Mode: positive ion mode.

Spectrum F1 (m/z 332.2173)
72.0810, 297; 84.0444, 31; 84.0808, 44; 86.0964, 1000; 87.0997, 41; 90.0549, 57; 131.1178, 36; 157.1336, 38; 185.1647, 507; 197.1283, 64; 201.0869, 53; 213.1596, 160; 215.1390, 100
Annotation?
Likely formula C15H29N3O5 ([M+H]+, ion C15H30N3O5+). Retention time: 32 s.
Peak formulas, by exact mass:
- 72.0810: C4H10N+
- 84.0808: C5H10N+
- 86.0964: C5H12N+
- 90.0549: C3H8NO2+
- 185.1647: C10H21N2O+
- 197.1283: C10H17N2O2+
- 201.0869: C8H13N2O4+
- 213.1596: C11H21N2O2+
- 215.1390: C10H19N2O3+
Chance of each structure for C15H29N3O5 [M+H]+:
- Leu-Val-Thr, CC(C)CC(N)C(=O)NC(C(=O)NC(C(=O)O)C(C)O)C(C)C 0.09
- Val-Leu-Thr, CC(C)CC(NC(=O)C(N)C(C)C)C(=O)NC(C(=O)O)C(C)O 0.05
- Ile-Val-Thr, CCC(C)C(N)C(=O)NC(C(=O)NC(C(=O)O)C(C)O)C(C)C 0.04
- other 0.82

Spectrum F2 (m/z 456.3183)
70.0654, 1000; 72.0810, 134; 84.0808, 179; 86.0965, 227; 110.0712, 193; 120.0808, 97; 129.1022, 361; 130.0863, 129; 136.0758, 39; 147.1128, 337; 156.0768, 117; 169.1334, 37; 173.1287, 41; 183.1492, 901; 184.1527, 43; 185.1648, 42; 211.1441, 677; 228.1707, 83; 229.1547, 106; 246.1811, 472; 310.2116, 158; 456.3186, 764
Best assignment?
Likely formula C22H41N5O5 ([M+H]+, ion C22H42N5O5+). Retention time: 32 s.
Peak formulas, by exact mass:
- 70.0654: C4H8N+
- 72.0810: C4H10N+
- 84.0808: C5H10N+
- 86.0965: C5H12N+
- 110.0712: C5H8N3+
- 120.0808: C8H10N+
- 129.1022: C6H13N2O+
- 130.0863: C6H12NO2+
- 147.1128: C6H15N2O2+
- 156.0768: C6H10N3O2+
- 173.1287: C8H17N2O2+
- 183.1492: C10H19N2O+
- 185.1648: C10H21N2O+
- 211.1441: C11H19N2O2+
- 228.1707: C11H22N3O2+
- 229.1547: C11H21N2O3+
- 246.1811: C11H24N3O3+
- 310.2116: C16H28N3O3+
- 456.3186: precursor

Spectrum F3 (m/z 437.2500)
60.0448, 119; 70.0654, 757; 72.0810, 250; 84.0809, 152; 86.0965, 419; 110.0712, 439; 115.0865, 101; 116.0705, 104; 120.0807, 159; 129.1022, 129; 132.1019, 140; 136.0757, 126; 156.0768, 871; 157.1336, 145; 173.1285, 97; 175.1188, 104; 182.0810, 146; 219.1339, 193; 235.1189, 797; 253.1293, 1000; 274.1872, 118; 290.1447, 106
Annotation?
Likely formula C20H32N6O5 ([M+H]+, ion C20H33N6O5+). Retention time: 32 s.
Peak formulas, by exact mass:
- 60.0448: C2H6NO+
- 70.0654: C4H8N+
- 72.0810: C4H10N+
- 84.0809: C5H10N+
- 86.0965: C5H12N+
- 110.0712: C5H8N3+
- 115.0865: C5H11N2O+
- 116.0705: C5H10NO2+
- 120.0807: C8H10N+
- 129.1022: C6H13N2O+
- 132.1019: C6H14NO2+
- 136.0757: C8H10NO+
- 156.0768: C6H10N3O2+
- 157.1336: C8H17N2O+
- 173.1285: C8H17N2O2+
- 175.1188: C6H15N4O2+
- 182.0810: C9H12NO3+
- 219.1339: C9H19N2O4+
- 235.1189: C11H15N4O2+
- 253.1293: C11H17N4O3+
- 274.1872: C11H24N5O3+
- 290.1447: C10H20N5O5+
Chance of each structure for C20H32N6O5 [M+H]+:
- CCC(C)C(NC(=O)C(C)N)C(=O)N1CCCC1C(=O)NC(Cc1cnc[nH]1)C(=O)O (in silico) 0.08
- CC(C)CC(NC(=O)C(C)N)C(=O)N1CCCC1C(=O)NC(Cc1cnc[nH]1)C(=O)O (in silico) 0.07
- other 0.85

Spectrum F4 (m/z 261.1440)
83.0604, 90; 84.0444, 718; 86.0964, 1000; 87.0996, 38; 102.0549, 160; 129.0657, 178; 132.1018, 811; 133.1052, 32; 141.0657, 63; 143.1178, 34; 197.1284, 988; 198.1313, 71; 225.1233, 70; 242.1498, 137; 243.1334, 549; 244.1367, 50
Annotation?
Likely formula C11H20N2O5 ([M+H]+, ion C11H21N2O5+). Likely class: Carboxylic acids and derivatives. Retention time: 33 s.
Peak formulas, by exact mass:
- 83.0604: C4H7N2+
- 84.0444: C4H6NO+
- 86.0964: C5H12N+
- 102.0549: C4H8NO2+
- 129.0657: C5H9N2O2+
- 132.1018: C6H14NO2+
- 141.0657: C6H9N2O2+
- 197.1284: C10H17N2O2+ loss of CH2O2 + H2O
- 225.1233: C11H17N2O3+ loss of 2 H2O
- 243.1334: C11H19N2O4+ loss of H2O
Chance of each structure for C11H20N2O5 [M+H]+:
- glutamylisoleucine, CCC(C)C(NC(=O)C(N)CCC(=O)O)C(=O)O 0.43
- Glu-Leu, CC(C)CC(NC(=O)C(N)CCC(=O)O)C(=O)O 0.03
- gamma-Glu-Ile, CCC(C)C(NC(=O)CCC(N)C(=O)O)C(=O)O 0.03
- other 0.51

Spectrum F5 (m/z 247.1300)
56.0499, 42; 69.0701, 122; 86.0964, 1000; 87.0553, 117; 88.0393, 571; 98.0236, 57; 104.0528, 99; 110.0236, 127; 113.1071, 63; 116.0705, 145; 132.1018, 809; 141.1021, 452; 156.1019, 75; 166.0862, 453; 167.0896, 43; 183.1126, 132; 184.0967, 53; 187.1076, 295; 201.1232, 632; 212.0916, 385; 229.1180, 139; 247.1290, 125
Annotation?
Ion formula C10H19N2O5+; adduct and structure open. Likely class: Carboxylic acids and derivatives. Retention time: 33 s.
Peak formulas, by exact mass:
- 56.0499: C3H6N+
- 69.0701: C5H9+
- 86.0964: C5H12N+
- 87.0553: C3H7N2O+
- 88.0393: C3H6NO2+
- 98.0236: C4H4NO2+
- 110.0236: C5H4NO2+
- 113.1071: C6H13N2+
- 116.0705: C5H10NO2+
- 132.1018: C6H14NO2+
- 141.1021: C7H13N2O+
- 156.1019: C8H14NO2+ loss of C2H5NO3
- 166.0862: C9H12NO2+ loss of CH7NO3
- 183.1126: C9H15N2O2+ loss of CH2O2 + H2O
- 184.0967: C9H14NO3+ loss of CH5NO2
- 187.1076: C8H15N2O3+ loss of C2H4O2
- 201.1232: C9H17N2O3+ loss of CH2O2
- 212.0916: C10H14NO4+ loss of H2O + NH3
- 229.1180: C10H17N2O4+ loss of H2O
- 247.1290: precursor

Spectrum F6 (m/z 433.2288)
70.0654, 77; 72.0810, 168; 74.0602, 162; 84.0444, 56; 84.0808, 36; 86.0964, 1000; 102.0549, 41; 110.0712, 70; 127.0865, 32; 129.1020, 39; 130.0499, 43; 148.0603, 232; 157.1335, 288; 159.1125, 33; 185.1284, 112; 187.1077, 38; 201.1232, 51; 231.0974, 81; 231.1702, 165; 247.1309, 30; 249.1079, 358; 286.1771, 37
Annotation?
Likely formula C18H32N4O8 ([M+H]+, ion C18H33N4O8+). Retention time: 34 s.
Peak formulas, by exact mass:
- 70.0654: C4H8N+
- 72.0810: C4H10N+
- 74.0602: C3H8NO+
- 84.0444: C4H6NO+
- 86.0964: C5H12N+
- 102.0549: C4H8NO2+
- 110.0712: C5H8N3+
- 130.0499: C5H8NO3+
- 148.0603: C5H10NO4+
- 157.1335: C8H17N2O+
- 185.1284: C9H17N2O2+
- 201.1232: C9H17N2O3+
- 231.0974: C9H15N2O5+
- 231.1702: C11H23N2O3+
- 249.1079: C9H17N2O6+

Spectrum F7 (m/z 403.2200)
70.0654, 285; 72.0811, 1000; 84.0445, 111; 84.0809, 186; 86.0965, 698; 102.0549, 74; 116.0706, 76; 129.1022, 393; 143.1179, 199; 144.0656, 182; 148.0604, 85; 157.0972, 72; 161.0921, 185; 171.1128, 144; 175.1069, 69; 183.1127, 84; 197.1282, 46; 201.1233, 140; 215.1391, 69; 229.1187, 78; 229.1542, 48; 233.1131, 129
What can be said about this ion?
Likely formula C17H30N4O7 ([M+H]+, ion C17H31N4O7+). Retention time: 36 s.
Peak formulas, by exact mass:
- 70.0654: C4H8N+
- 72.0811: C4H10N+
- 84.0445: C4H6NO+
- 84.0809: C5H10N+
- 86.0965: C5H12N+
- 102.0549: C4H8NO2+
- 116.0706: C5H10NO2+
- 129.1022: C6H13N2O+
- 143.1179: C7H15N2O+
- 144.0656: C6H10NO3+
- 148.0604: C5H10NO4+
- 157.0972: C7H13N2O2+
- 161.0921: C6H13N2O3+
- 171.1128: C8H15N2O2+
- 175.1069: C7H15N2O3+
- 183.1127: C9H15N2O2+
- 197.1282: C10H17N2O2+
- 201.1233: C9H17N2O3+
- 215.1391: C10H19N2O3+
- 229.1187: C10H17N2O4+
- 229.1542: C11H21N2O3+
- 233.1131: C9H17N2O5+

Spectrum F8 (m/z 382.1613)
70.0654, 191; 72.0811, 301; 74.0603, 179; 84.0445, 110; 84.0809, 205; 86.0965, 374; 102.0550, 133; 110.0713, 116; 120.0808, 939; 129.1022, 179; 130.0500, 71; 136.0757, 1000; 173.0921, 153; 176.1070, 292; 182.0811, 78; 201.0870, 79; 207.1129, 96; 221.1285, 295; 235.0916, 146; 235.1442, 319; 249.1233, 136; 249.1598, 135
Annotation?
Likely formula C17H23N3O7 ([M+H]+, ion C17H24N3O7+). Retention time: 36 s.
Peak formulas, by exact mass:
- 70.0654: C4H8N+
- 72.0811: C4H10N+
- 74.0603: C3H8NO+
- 84.0445: C4H6NO+
- 84.0809: C5H10N+
- 86.0965: C5H12N+
- 102.0550: C4H8NO2+
- 110.0713: C5H8N3+
- 120.0808: C8H10N+
- 129.1022: C6H13N2O+
- 130.0500: C5H8NO3+
- 136.0757: C8H10NO+
- 173.0921: C7H13N2O3+
- 176.1070: C11H14NO+
- 182.0811: C9H12NO3+
- 201.0870: C8H13N2O4+
- 207.1129: C11H15N2O2+
- 221.1285: C12H17N2O2+
- 235.0916: C8H15N2O6+
- 235.1442: C13H19N2O2+
- 249.1233: C13H17N2O3+
- 249.1598: C14H21N2O2+

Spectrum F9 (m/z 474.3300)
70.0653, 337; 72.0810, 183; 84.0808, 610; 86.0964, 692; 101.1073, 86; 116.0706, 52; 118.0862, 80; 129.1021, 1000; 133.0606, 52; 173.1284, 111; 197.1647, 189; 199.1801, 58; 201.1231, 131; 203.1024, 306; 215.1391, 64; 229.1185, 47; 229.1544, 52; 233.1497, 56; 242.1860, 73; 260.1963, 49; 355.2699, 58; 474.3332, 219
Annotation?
Likely formula C22H43N5O6 ([M+H]+, ion C22H44N5O6+). Retention time: 40 s.
Peak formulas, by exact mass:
- 70.0653: C4H8N+
- 72.0810: C4H10N+
- 84.0808: C5H10N+
- 86.0964: C5H12N+
- 101.1073: C5H13N2+
- 116.0706: C5H10NO2+
- 118.0862: C5H12NO2+
- 129.1021: C6H13N2O+
- 133.0606: C4H9N2O3+
- 173.1284: C8H17N2O2+
- 197.1647: C11H21N2O+
- 199.1801: C11H23N2O+
- 201.1231: C9H17N2O3+
- 203.1024: C8H15N2O4+
- 215.1391: C10H19N2O3+
- 229.1185: C10H17N2O4+
- 229.1544: C11H21N2O3+
- 233.1497: C10H21N2O4+
- 242.1860: C12H24N3O2+
- 260.1963: C12H26N3O3+
- 355.2699: C18H35N4O3+
- 474.3332: precursor

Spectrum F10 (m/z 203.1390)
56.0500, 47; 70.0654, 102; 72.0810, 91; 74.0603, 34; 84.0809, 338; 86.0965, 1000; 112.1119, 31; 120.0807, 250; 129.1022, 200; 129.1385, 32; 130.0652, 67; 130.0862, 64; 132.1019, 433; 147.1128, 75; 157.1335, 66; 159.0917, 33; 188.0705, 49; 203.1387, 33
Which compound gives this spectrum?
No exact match. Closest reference: Gly-Ile, CCC(C)C(NC(=O)CN)C(=O)O ([M+H]+ 189.1234), shifted by +14.0157 (+CH2). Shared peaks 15, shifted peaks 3. Formula C9H18N2O3, [M+H]+. The link is tentative. Retention time: 40 s.
Peak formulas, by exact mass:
- 56.0500: C3H6N+
- 70.0654: C4H8N+
- 72.0810: C4H10N+
- 74.0603: C3H8NO+
- 84.0809: C5H10N+
- 86.0965: C5H12N+
- 120.0807: C8H10N+ loss of CH9NO3
- 129.1022: C6H13N2O+ loss of C3H6O2
- 130.0862: C6H12NO2+ loss of C3H7NO
- 132.1019: C6H14NO2+ loss of C3H5NO
- 147.1128: C6H15N2O2+ loss of C3H4O
- 157.1335: C8H17N2O+ loss of CH2O2
- 203.1387: precursor

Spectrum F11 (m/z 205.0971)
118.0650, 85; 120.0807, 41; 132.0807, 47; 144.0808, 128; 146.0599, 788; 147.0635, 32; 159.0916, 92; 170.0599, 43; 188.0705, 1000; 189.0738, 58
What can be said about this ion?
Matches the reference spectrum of Tryptophan. Formula C11H12N2O2, ion [M+H]+, structure NC(Cc1c[nH]c2ccccc12)C(=O)O. Could also be O=C(O)CNCc1c[nH]c2ccccc12. Retention time: 42 s.
Peak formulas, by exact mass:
- 118.0650: C8H8N+ loss of C3H5NO2
- 132.0807: C9H10N+ loss of C2H3NO2
- 144.0808: C10H10N+ loss of CH3NO2
- 146.0599: C9H8NO+ loss of C2H5NO
- 159.0916: C10H11N2+ loss of CH2O2
- 170.0599: C11H8NO+ loss of H2O + NH3
- 188.0705: C11H10NO2+ loss of NH3

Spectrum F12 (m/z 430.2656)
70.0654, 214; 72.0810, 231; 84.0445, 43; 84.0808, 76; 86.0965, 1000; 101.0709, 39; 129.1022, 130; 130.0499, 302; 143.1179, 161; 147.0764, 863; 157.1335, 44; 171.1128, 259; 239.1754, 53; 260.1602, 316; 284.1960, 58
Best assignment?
Likely formula C19H35N5O6 ([M+H]+, ion C19H36N5O6+). Retention time: 43 s.
Peak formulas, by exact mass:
- 70.0654: C4H8N+
- 72.0810: C4H10N+
- 84.0445: C4H6NO+
- 84.0808: C5H10N+
- 86.0965: C5H12N+
- 129.1022: C6H13N2O+
- 130.0499: C5H8NO3+
- 143.1179: C7H15N2O+
- 147.0764: C5H11N2O3+
- 157.1335: C8H17N2O+
- 171.1128: C8H15N2O2+
- 239.1754: C13H23N2O2+
- 260.1602: C11H22N3O4+
- 284.1960: C14H26N3O3+

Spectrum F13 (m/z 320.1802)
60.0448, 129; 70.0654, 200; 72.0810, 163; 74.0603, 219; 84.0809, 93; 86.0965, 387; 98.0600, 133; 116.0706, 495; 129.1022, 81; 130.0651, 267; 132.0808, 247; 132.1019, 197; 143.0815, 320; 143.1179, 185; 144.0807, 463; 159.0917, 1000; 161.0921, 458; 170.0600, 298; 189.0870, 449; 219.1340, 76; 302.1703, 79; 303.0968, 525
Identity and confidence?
Likely formula C13H25N3O6 ([M+H]+, ion C13H26N3O6+). Retention time: 43 s.
Peak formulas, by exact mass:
- 60.0448: C2H6NO+
- 70.0654: C4H8N+
- 72.0810: C4H10N+
- 74.0603: C3H8NO+
- 84.0809: C5H10N+
- 86.0965: C5H12N+
- 98.0600: C5H8NO+
- 116.0706: C5H10NO2+
- 129.1022: C6H13N2O+
- 130.0651: C9H8N+
- 132.0808: C9H10N+
- 132.1019: C6H14NO2+
- 143.0815: C6H11N2O2+
- 143.1179: C7H15N2O+
- 144.0807: C10H10N+
- 159.0917: C10H11N2+
- 161.0921: C6H13N2O3+
- 170.0600: C11H8NO+
- 189.0870: C7H13N2O4+
- 219.1340: C9H19N2O4+
- 302.1703: C13H24N3O5+ loss of H2O
Chance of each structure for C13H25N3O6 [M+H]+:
- Ser-Thr-Ile, CCC(C)C(NC(=O)C(NC(=O)C(N)CO)C(C)O)C(=O)O 0.07
- Ser-Thr-Leu, CC(C)CC(NC(=O)C(NC(=O)C(N)CO)C(C)O)C(=O)O 0.05
- other 0.88

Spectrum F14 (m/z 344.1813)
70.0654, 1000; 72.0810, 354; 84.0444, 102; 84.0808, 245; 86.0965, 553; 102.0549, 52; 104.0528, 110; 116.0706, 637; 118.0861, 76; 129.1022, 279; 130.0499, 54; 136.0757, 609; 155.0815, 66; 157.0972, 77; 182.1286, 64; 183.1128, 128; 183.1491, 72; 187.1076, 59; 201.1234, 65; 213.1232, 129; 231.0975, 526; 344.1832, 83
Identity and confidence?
Likely formula C15H25N3O6 ([M+H]+, ion C15H26N3O6+). Retention time: 44 s.
Peak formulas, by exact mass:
- 70.0654: C4H8N+
- 72.0810: C4H10N+
- 84.0444: C4H6NO+
- 84.0808: C5H10N+
- 86.0965: C5H12N+
- 102.0549: C4H8NO2+
- 116.0706: C5H10NO2+
- 118.0861: C5H12NO2+
- 129.1022: C6H13N2O+
- 130.0499: C5H8NO3+
- 136.0757: C8H10NO+
- 155.0815: C7H11N2O2+
- 157.0972: C7H13N2O2+
- 182.1286: C9H16N3O+
- 183.1128: C9H15N2O2+
- 183.1491: C10H19N2O+
- 187.1076: C8H15N2O3+
- 201.1234: C9H17N2O3+
- 213.1232: C10H17N2O3+
- 231.0975: C9H15N2O5+
- 344.1832: precursor
Chance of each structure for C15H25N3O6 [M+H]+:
- Ile-Asp-Pro, CCC(C)C(N)C(=O)NC(CC(=O)O)C(=O)N1CCCC1C(=O)O 0.49
- Leu-Asp-Pro, CC(C)CC(N)C(=O)NC(CC(=O)O)C(=O)N1CCCC1C(=O)O 0.11
- other 0.40

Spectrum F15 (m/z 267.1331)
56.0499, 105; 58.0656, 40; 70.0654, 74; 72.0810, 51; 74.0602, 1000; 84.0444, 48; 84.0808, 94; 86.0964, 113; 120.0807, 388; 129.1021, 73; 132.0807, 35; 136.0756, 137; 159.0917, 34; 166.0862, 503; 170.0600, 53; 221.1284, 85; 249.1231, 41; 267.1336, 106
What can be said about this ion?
C13H18N2O4, seen as [M+H]+. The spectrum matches H-Thr-Phe-OH, CC(O)C(N)C(=O)NC(Cc1ccccc1)C(=O)O (MSI level 2). Retention time: 44 s.
Peak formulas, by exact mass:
- 56.0499: C3H6N+
- 58.0656: C3H8N+
- 70.0654: C4H8N+
- 72.0810: C4H10N+
- 74.0602: C3H8NO+
- 84.0444: C4H6NO+
- 84.0808: C5H10N+
- 86.0964: C5H12N+
- 120.0807: C8H10N+ phenylalanine immonium
- 129.1021: C6H13N2O+
- 136.0756: C8H10NO+
- 166.0862: C9H12NO2+ from *NC(Cc1ccccc1)C(=O)O
- 221.1284: C12H17N2O2+ loss of CH2O2
- 249.1231: C13H17N2O3+ loss of H2O
- 267.1336: precursor

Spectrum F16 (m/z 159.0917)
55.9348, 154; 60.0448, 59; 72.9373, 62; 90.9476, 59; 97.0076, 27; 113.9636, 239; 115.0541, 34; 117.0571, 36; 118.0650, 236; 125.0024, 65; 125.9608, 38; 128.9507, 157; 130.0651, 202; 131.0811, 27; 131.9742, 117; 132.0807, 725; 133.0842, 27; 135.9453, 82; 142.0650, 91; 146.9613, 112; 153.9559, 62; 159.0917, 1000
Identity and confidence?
Ion formula C10H11N2+; adduct and structure open. Possibly formed in the source. Retention time: 44 s.
Peak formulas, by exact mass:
- 115.0541: C9H7+ loss of CH4N2
- 118.0650: C8H8N+ loss of C2H3N
- 130.0651: C9H8N+ loss of CH3N
- 132.0807: C9H10N+ loss of HCN
- 142.0650: C10H8N+ loss of NH3
- 159.0917: precursor

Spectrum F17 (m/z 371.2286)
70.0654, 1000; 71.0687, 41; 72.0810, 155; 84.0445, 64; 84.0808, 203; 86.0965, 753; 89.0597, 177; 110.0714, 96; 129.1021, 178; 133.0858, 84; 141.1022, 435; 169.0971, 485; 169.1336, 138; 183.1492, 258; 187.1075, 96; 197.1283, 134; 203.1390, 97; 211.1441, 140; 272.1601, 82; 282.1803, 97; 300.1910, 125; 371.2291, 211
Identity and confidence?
Likely formula C17H30N4O5 ([M+H]+, ion C17H31N4O5+). Retention time: 45 s.
Peak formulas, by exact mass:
- 70.0654: C4H8N+
- 72.0810: C4H10N+
- 84.0445: C4H6NO+
- 84.0808: C5H10N+
- 86.0965: C5H12N+
- 110.0714: C5H8N3+
- 129.1021: C6H13N2O+
- 141.1022: C7H13N2O+
- 169.0971: C8H13N2O2+
- 169.1336: C9H17N2O+
- 183.1492: C10H19N2O+
- 187.1075: C8H15N2O3+
- 197.1283: C10H17N2O2+
- 203.1390: C9H19N2O3+
- 211.1441: C11H19N2O2+
- 272.1601: C12H22N3O4+ loss of C5H9NO
- 282.1803: C14H24N3O3+ loss of C3H7NO2
- 300.1910: C14H26N3O4+ loss of C3H5NO
- 371.2291: precursor
Chance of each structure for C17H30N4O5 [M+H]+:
- CCC(C)C(NC(=O)C1CCCN1C(=O)C(C)N)C(=O)NC(C)C(=O)O (in silico) 0.19
- other 0.81

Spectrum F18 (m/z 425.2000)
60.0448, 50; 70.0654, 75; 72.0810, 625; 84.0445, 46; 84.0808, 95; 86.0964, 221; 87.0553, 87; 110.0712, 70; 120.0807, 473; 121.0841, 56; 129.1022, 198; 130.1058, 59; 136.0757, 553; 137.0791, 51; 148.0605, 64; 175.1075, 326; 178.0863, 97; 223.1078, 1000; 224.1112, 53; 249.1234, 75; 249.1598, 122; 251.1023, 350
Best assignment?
Likely formula C19H28N4O7 ([M+H]+, ion C19H29N4O7+). Retention time: 46 s.
Peak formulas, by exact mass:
- 60.0448: C2H6NO+
- 70.0654: C4H8N+
- 72.0810: C4H10N+
- 84.0445: C4H6NO+
- 84.0808: C5H10N+
- 86.0964: C5H12N+
- 87.0553: C3H7N2O+
- 110.0712: C5H8N3+
- 120.0807: C8H10N+
- 129.1022: C6H13N2O+
- 136.0757: C8H10NO+
- 148.0605: C5H10NO4+
- 175.1075: C7H15N2O3+
- 178.0863: C10H12NO2+
- 223.1078: C11H15N2O3+
- 249.1234: C13H17N2O3+
- 249.1598: C14H21N2O2+
- 251.1023: C12H15N2O4+
Chance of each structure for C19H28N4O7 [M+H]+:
- CC(C)C(NC(=O)C(Cc1ccc(O)cc1)NC(=O)C(N)CO)C(=O)NCC(=O)O (in silico) 0.20
- other 0.80

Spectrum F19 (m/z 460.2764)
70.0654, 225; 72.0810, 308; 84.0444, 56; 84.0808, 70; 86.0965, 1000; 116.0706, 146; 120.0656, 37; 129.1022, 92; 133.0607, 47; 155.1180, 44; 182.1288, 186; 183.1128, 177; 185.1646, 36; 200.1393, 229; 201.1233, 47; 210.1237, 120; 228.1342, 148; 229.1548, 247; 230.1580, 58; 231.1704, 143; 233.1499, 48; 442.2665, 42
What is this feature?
Likely formula C20H37N5O7 ([M+H]+, ion C20H38N5O7+). Retention time: 46 s.
Peak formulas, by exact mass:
- 70.0654: C4H8N+
- 72.0810: C4H10N+
- 84.0444: C4H6NO+
- 84.0808: C5H10N+
- 86.0965: C5H12N+
- 116.0706: C5H10NO2+
- 129.1022: C6H13N2O+
- 133.0607: C4H9N2O3+
- 155.1180: C8H15N2O+
- 182.1288: C9H16N3O+
- 183.1128: C9H15N2O2+
- 200.1393: C9H18N3O2+
- 201.1233: C9H17N2O3+
- 210.1237: C10H16N3O2+
- 228.1342: C10H18N3O3+
- 229.1548: C11H21N2O3+
- 231.1704: C11H23N2O3+
- 233.1499: C10H21N2O4+
- 442.2665: C20H36N5O6+ loss of H2O
Chance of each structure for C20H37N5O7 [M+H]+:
- CCC(C)C(NC(=O)C(NC(=O)C(N)CCC(N)=O)C(C)C)C(=O)NC(C(=O)O)C(C)O (in silico) 0.12
- CC(C)CC(NC(=O)C(NC(=O)C(N)CCC(N)=O)C(C)C)C(=O)NC(C(=O)O)C(C)O (in silico) 0.04
- other 0.84

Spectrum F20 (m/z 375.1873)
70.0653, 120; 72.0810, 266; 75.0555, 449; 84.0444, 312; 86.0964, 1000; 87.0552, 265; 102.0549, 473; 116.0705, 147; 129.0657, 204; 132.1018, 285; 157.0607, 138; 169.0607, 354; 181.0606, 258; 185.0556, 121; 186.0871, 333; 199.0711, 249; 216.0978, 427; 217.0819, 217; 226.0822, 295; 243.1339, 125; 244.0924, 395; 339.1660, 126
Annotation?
Likely formula C15H26N4O7 ([M+H]+, ion C15H27N4O7+). Retention time: 48 s.
Peak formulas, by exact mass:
- 70.0653: C4H8N+
- 72.0810: C4H10N+
- 75.0555: C2H7N2O+
- 84.0444: C4H6NO+
- 86.0964: C5H12N+
- 87.0552: C3H7N2O+
- 102.0549: C4H8NO2+
- 116.0705: C5H10NO2+
- 129.0657: C5H9N2O2+
- 132.1018: C6H14NO2+
- 157.0607: C6H9N2O3+
- 169.0607: C7H9N2O3+
- 181.0606: C8H9N2O3+
- 185.0556: C7H9N2O4+
- 186.0871: C7H12N3O3+
- 199.0711: C8H11N2O4+
- 216.0978: C8H14N3O4+
- 217.0819: C8H13N2O5+
- 226.0822: C9H12N3O4+
- 243.1339: C11H19N2O4+
- 244.0924: C9H14N3O5+
- 339.1660: C15H23N4O5+ loss of 2 H2O
Chance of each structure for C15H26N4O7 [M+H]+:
- Asn-Glu-Ile, CCC(C)C(NC(=O)C(CCC(=O)O)NC(=O)C(N)CC(N)=O)C(=O)O 0.09
- Asn-Glu-Leu, CC(C)CC(NC(=O)C(CCC(=O)O)NC(=O)C(N)CC(N)=O)C(=O)O 0.06
- other 0.85

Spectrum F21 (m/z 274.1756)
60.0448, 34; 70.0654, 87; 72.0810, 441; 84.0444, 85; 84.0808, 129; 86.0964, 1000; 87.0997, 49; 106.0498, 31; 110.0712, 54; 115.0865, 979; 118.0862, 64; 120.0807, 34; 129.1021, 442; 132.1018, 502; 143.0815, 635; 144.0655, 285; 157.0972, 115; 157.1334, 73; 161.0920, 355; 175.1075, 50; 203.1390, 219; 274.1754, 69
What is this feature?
Likely formula C12H23N3O4 ([M+H]+, ion C12H24N3O4+). Retention time: 48 s.
Peak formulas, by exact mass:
- 70.0654: C4H8N+
- 72.0810: C4H10N+
- 84.0444: C4H6NO+
- 84.0808: C5H10N+
- 86.0964: C5H12N+
- 110.0712: C5H8N3+
- 115.0865: C5H11N2O+
- 118.0862: C5H12NO2+
- 129.1021: C6H13N2O+
- 132.1018: C6H14NO2+
- 143.0815: C6H11N2O2+
- 144.0655: C6H10NO3+
- 157.0972: C7H13N2O2+
- 157.1334: C8H17N2O+
- 161.0920: C6H13N2O3+
- 175.1075: C7H15N2O3+ loss of C5H9NO
- 203.1390: C9H19N2O3+ loss of C3H5NO
- 274.1754: precursor

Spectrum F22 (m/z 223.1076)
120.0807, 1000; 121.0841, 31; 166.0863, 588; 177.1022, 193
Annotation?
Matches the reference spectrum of Glycyl-L-phenylalanine. Formula C11H14N2O3, ion [M+H]+, structure NCC(=O)NC(Cc1ccccc1)C(=O)O. Possibly an in-source product of F18. Retention time: 49 s.
Peak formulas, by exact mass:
- 120.0807: C8H10N+ phenylalanine immonium
- 166.0863: C9H12NO2+ from *NC(Cc1ccccc1)C(=O)O
- 177.1022: C10H13N2O+ loss of CH2O2

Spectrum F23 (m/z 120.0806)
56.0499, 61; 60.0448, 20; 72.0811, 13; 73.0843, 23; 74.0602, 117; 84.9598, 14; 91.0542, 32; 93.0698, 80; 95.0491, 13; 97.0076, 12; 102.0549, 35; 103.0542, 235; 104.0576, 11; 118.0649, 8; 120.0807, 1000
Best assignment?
Ion formula C8H10N+; adduct and structure open. Possibly formed in the source. Retention time: 50 s.
Peak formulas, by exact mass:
- 56.0499: C3H6N+ loss of C5H4
- 91.0542: C7H7+ loss of CH3N
- 93.0698: C7H9+ loss of HCN
- 103.0542: C8H7+ loss of NH3
- 120.0807: precursor

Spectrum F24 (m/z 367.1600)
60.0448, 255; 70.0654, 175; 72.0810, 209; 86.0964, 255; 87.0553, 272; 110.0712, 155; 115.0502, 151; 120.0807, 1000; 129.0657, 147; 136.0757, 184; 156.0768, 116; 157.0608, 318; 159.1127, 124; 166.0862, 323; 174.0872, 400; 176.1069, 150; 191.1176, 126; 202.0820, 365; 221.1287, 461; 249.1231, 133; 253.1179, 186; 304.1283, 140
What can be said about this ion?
Likely formula C16H22N4O6 ([M+H]+, ion C16H23N4O6+). Retention time: 51 s.
Peak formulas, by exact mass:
- 60.0448: C2H6NO+
- 70.0654: C4H8N+
- 72.0810: C4H10N+
- 86.0964: C5H12N+
- 87.0553: C3H7N2O+
- 110.0712: C5H8N3+
- 115.0502: C4H7N2O2+
- 120.0807: C8H10N+
- 129.0657: C5H9N2O2+
- 136.0757: C8H10NO+
- 156.0768: C6H10N3O2+
- 157.0608: C6H9N2O3+
- 159.1127: C7H15N2O2+
- 166.0862: C9H12NO2+
- 174.0872: C6H12N3O3+
- 176.1069: C11H14NO+
- 191.1176: C11H15N2O+
- 202.0820: C7H12N3O4+
- 221.1287: C12H17N2O2+
- 249.1231: C13H17N2O3+
- 253.1179: C12H17N2O4+
- 304.1283: C15H18N3O4+ loss of CH5NO2
Chance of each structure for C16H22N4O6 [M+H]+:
- Asn-Ser-Phe, NC(=O)CC(N)C(=O)NC(CO)C(=O)NC(Cc1ccccc1)C(=O)O 0.45
- Ser-Asn-Phe, NC(=O)CC(NC(=O)C(N)CO)C(=O)NC(Cc1ccccc1)C(=O)O 0.06
- other 0.49

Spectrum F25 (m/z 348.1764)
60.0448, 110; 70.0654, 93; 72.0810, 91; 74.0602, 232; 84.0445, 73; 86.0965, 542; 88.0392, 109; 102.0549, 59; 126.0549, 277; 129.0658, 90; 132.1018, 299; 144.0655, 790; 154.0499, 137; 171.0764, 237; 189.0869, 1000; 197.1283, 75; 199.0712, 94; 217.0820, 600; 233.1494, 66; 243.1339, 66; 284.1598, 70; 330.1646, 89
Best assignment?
Likely formula C14H25N3O7 ([M+H]+, ion C14H26N3O7+). Retention time: 51 s.
Peak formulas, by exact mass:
- 60.0448: C2H6NO+
- 70.0654: C4H8N+
- 72.0810: C4H10N+
- 74.0602: C3H8NO+
- 84.0445: C4H6NO+
- 86.0965: C5H12N+
- 88.0392: C3H6NO2+
- 102.0549: C4H8NO2+
- 126.0549: C6H8NO2+
- 129.0658: C5H9N2O2+
- 132.1018: C6H14NO2+
- 144.0655: C6H10NO3+
- 154.0499: C7H8NO3+
- 171.0764: C7H11N2O3+
- 189.0869: C7H13N2O4+
- 197.1283: C10H17N2O2+
- 199.0712: C8H11N2O4+
- 217.0820: C8H13N2O5+
- 233.1494: C10H21N2O4+
- 243.1339: C11H19N2O4+
- 284.1598: C13H22N3O4+ loss of CH2O2 + H2O
- 330.1646: C14H24N3O6+ loss of H2O
Chance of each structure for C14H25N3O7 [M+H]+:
- Asp-Thr-Leu, CC(C)CC(NC(=O)C(NC(=O)C(N)CC(=O)O)C(C)O)C(=O)O 0.10
- Asp-Thr-Ile, CCC(C)C(NC(=O)C(NC(=O)C(N)CC(=O)O)C(C)O)C(=O)O 0.08
- other 0.82

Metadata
Source given for the study: environmental samples
Instrument: Q Exactive
Preparation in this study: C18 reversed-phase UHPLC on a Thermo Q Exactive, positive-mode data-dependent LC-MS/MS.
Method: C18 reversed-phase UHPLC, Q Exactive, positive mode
Project: EMP 500 Metabolomics
Repository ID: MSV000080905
